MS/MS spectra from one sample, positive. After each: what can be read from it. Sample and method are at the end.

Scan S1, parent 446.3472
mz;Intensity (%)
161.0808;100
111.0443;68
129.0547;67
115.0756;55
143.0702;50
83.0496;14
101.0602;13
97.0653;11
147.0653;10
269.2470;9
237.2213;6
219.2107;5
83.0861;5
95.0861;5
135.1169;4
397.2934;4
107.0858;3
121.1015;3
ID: Ion C24H48NO6+, likely [M+NH4]+ of C24H44O6; structure open. Class: Fatty Acyls. (p = 0.99). Retention 11.4 min.
Peak formulas, by exact mass: 83.0496 C5H7O+ | 83.0861 C6H11+ | 95.0861 C7H11+ | 97.0653 C6H9O+ | 101.0602 C5H9O2+ | 111.0443 C6H7O2+ | 115.0756 C6H11O2+ | 129.0547 C6H9O3+ | 135.1169 C10H15+ | 143.0702 C7H11O3+ | 147.0653 C6H11O4+ | 161.0808 C7H13O4+ | 219.2107 C16H27+ | 237.2213 C16H29O+ | 269.2470 C17H33O2+

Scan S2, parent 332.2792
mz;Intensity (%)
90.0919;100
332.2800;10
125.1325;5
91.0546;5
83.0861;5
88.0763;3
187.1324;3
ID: Ion formula probably C18H38NO4+. (p = 0.87). Retention 11.4 min.
Peak formulas, by exact mass: 83.0861 C6H11+ | 90.0919 C4H12NO+ | 91.0546 C7H7+ | 125.1325 C9H17+ | 332.2800 C18H38NO4+ (precursor)

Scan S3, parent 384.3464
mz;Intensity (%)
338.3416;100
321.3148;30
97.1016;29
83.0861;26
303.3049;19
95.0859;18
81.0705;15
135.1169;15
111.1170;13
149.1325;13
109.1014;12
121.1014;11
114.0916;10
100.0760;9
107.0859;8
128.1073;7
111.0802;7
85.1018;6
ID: Ion C23H46NO3+, likely [M+H]+ of C23H45NO3; structure open. (p = 0.98). Retention 11.5 min.
Ranked candidates for C23H45NO3 [M+H]+: 14% 23-amino-23-oxotricosanoic acid, NC(=O)CCCCCCCCCCCCCCCCCCCCCC(=O)O | 86% not listed
Peak formulas, by exact mass: 81.0705 C6H9+ | 83.0861 C6H11+ | 85.1018 C6H13+ | 95.0859 C7H11+ | 97.1016 C7H13+ | 100.0760 C5H10NO+ | 107.0859 C8H11+ | 109.1014 C8H13+ | 111.0802 C7H11O+ | 111.1170 C8H15+ | 114.0916 C6H12NO+ | 121.1014 C9H13+ | 128.1073 C7H14NO+ | 135.1169 C10H15+ | 149.1325 C11H17+ | 303.3049 C22H39+ (CH7NO3 lost) | 321.3148 C22H41O+ (CH5NO2 lost) | 338.3416 C22H44NO+ (CH2O2 lost)

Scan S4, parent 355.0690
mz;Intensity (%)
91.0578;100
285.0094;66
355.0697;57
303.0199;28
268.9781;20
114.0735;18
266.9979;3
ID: No annotation. Retention 11.5 min.

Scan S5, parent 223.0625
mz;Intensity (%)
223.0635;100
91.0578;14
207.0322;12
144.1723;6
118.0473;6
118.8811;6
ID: Unassigned. Retention 11.5 min.

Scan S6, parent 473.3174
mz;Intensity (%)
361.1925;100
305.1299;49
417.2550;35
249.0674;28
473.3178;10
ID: Ion C29H46O3P+, likely [M+H]+ of C29H45O3P; structure open. Class: Benzene and substituted derivatives. (p = 0.92). Retention 11.9 min.
Ranked candidates for C29H45O3P [M+H]+: 25% CC(C)(C)c1ccc(OP(C)(=O)Oc2ccc(C(C)(C)C)cc2C(C)(C)C)c(C(C)(C)C)c1 | 14% bis(2,4-ditert-butylphenyl) methyl phosphite, COP(Oc1ccc(C(C)(C)C)cc1C(C)(C)C)Oc1ccc(C(C)(C)C)cc1C(C)(C)C | 11% Cc1cc(C(C)(C)C)c(OP(O)Oc2ccc(C(C)(C)C)cc2C(C)(C)C)c(C(C)(C)C)c1 | 50% not listed
Peak formulas, by exact mass: 249.0674 C13H14O3P+ | 305.1299 C17H22O3P+ | 361.1925 C21H30O3P+ | 417.2550 C25H38O3P+ (C4H8 lost) | 473.3178 C29H46O3P+ (precursor)

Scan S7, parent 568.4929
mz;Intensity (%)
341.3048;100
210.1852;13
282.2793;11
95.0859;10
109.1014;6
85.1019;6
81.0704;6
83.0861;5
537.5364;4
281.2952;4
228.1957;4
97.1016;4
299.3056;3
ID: Best formula C34H62O5 as [M+NH4]+; not identified further. Retention 12.1 min.
Peak formulas, by exact mass: 81.0704 C6H9+ | 83.0861 C6H11+ | 85.1019 C6H13+ | 95.0859 C7H11+ | 97.1016 C7H13+ | 109.1014 C8H13+ | 210.1852 C13H24NO+ | 228.1957 C13H26NO2+ | 282.2793 C18H36NO+ | 341.3048 C21H41O3+

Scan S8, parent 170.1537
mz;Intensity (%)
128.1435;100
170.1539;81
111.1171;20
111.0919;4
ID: Composition C10H20NO+; not identified further. (p = 1.00). Retention 13.1 min.
Peak formulas, by exact mass: 111.1171 C8H15+ (C2H5NO lost) | 128.1435 C8H18N+ (C2H2O lost) | 170.1539 C10H20NO+ (precursor)

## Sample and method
MS platform: Q Exactive
Preparation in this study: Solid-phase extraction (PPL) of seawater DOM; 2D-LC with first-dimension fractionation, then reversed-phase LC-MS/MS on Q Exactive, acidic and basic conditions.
Run type: pooled QC
Method: acidic mobile phase
Study: 2D-DOM I
